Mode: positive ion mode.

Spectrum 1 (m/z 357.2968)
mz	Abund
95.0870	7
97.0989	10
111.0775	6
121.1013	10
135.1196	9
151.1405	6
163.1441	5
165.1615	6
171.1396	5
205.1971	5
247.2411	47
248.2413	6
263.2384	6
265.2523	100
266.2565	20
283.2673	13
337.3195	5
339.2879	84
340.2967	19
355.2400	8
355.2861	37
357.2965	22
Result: [M+H]+ of C21H40O4. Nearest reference: MG 18:1; the fit is partial. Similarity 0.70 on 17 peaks. Eluted at 7.2 min.
Assigned peaks: 95.0870: C7H11+; 121.1013: C9H13+; 171.1396: C10H19O2+; 247.2411: C18H31+; 265.2523: C18H33O+ loss of C3H8O3; 339.2879: C21H39O3+ loss of H2O; 357.2965: precursor

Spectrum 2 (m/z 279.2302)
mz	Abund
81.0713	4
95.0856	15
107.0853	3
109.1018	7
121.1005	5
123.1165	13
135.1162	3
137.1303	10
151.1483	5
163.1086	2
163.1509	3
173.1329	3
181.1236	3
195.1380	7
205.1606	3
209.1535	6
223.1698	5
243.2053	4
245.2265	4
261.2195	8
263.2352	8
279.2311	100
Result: Ion formula C18H31O2+; adduct and structure open. Eluted at 5.8 min.
Assigned peaks: 81.0713: C6H9+; 95.0856: C7H11+; 107.0853: C8H11+; 109.1018: C8H13+; 121.1005: C9H13+; 123.1165: C9H15+; 135.1162: C10H15+; 151.1483: C11H19+; 181.1236: C11H17O2+ loss of C7H14; 195.1380: C12H19O2+ loss of C6H12; 205.1606: C14H21O+ loss of C4H10O; 209.1535: C13H21O2+ loss of C5H10; 223.1698: C14H23O2+ loss of C4H8; 261.2195: C18H29O+ loss of H2O; 279.2311: precursor

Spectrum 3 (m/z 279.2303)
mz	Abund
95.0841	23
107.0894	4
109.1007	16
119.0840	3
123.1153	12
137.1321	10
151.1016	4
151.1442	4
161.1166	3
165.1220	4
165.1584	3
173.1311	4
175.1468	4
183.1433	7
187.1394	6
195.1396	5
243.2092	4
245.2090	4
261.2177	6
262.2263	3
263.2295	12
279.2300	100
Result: Ion formula C18H31O2+; adduct and structure open. Eluted at 6.9 min.
Assigned peaks: 95.0841: C7H11+; 109.1007: C8H13+; 119.0840: C9H11+; 123.1153: C9H15+; 137.1321: C10H17+; 175.1468: C13H19+; 195.1396: C12H19O2+ loss of C6H12; 243.2092: C18H27+ loss of 2 H2O; 279.2300: precursor

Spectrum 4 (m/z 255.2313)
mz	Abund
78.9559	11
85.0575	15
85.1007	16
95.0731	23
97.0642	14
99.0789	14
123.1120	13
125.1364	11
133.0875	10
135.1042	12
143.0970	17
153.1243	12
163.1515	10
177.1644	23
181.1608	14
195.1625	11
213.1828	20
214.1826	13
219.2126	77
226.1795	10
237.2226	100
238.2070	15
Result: Ion formula C16H31O2+; adduct and structure open. Eluted at 7.2 min.
Candidates for C16H30O2 [M+H]+, with the chance of each: 5-hexadecanolide, CCCCCCCCCCCC1CCCC(=O)O1, p=0.13; 10-heptyloxecan-2-one, CCCCCCCC1CCCCCCCC(=O)O1, p=0.04; something else, p=0.83
Assigned peaks: 85.1007: C6H13+; 97.0642: C6H9O+; 99.0789: C6H11O+; 177.1644: C13H21+ loss of C3H10O2; 181.1608: C12H21O+ loss of C4H10O; 213.1828: C13H25O2+ loss of C3H6; 219.2126: C16H27+ loss of 2 H2O; 237.2226: C16H29O+ loss of H2O

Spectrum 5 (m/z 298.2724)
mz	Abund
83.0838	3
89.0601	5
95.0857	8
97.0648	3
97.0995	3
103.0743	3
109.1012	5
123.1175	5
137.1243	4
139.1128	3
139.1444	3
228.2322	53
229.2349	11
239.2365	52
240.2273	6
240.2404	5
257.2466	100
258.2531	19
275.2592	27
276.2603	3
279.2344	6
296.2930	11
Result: Ion formula C18H36NO2+; adduct and structure open. Eluted at 7.6 min.
Assigned peaks: 95.0857: C7H11+; 109.1012: C8H13+; 123.1175: C9H15+; 228.2322: C14H30NO+ loss of C4H6O; 239.2365: C16H31O+ loss of C2H5NO; 257.2466: C16H33O2+ loss of C2H3N

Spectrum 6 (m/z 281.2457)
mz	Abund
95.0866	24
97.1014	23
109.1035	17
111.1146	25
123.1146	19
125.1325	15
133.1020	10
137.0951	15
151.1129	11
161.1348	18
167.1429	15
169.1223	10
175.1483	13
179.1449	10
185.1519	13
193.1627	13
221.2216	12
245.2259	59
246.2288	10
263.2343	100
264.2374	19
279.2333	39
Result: Ion formula C18H33O2+; adduct and structure open. Eluted at 6.3 min.
Assigned peaks: 95.0866: C7H11+; 97.1014: C7H13+; 125.1325: C9H17+; 133.1020: C10H13+; 137.0951: C9H13O+; 151.1129: C10H15O+; 167.1429: C11H19O+; 169.1223: C10H17O2+; 179.1449: C12H19O+; 185.1519: C11H21O2+ loss of C7H12; 245.2259: C18H29+ loss of 2 H2O; 263.2343: C18H31O+ loss of H2O

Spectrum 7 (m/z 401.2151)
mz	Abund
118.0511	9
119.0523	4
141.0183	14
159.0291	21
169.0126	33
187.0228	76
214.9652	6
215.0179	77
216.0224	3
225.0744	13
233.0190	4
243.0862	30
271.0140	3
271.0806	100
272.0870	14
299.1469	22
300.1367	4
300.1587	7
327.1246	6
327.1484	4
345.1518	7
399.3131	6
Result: Likely formula C20H32O8 ([M+H]+, ion C20H33O8+). Eluted at 6.3 min.
Assigned peaks: 141.0183: C6H5O4+; 159.0291: C6H7O5+; 169.0126: C7H5O5+; 187.0228: C7H7O6+; 215.0179: C8H7O7+; 225.0744: C11H13O5+; 243.0862: C11H15O6+; 271.0806: C12H15O7+; 299.1469: C15H23O6+; 345.1518: C16H25O8+ loss of C4H8

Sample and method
Species: Homo sapiens
Instrument: maXis
Method: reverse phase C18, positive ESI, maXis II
Treatment: decomposition of donor body outdoors
Material: skin swab
Clinical group: deceased
Extract: 80% methanol
Study: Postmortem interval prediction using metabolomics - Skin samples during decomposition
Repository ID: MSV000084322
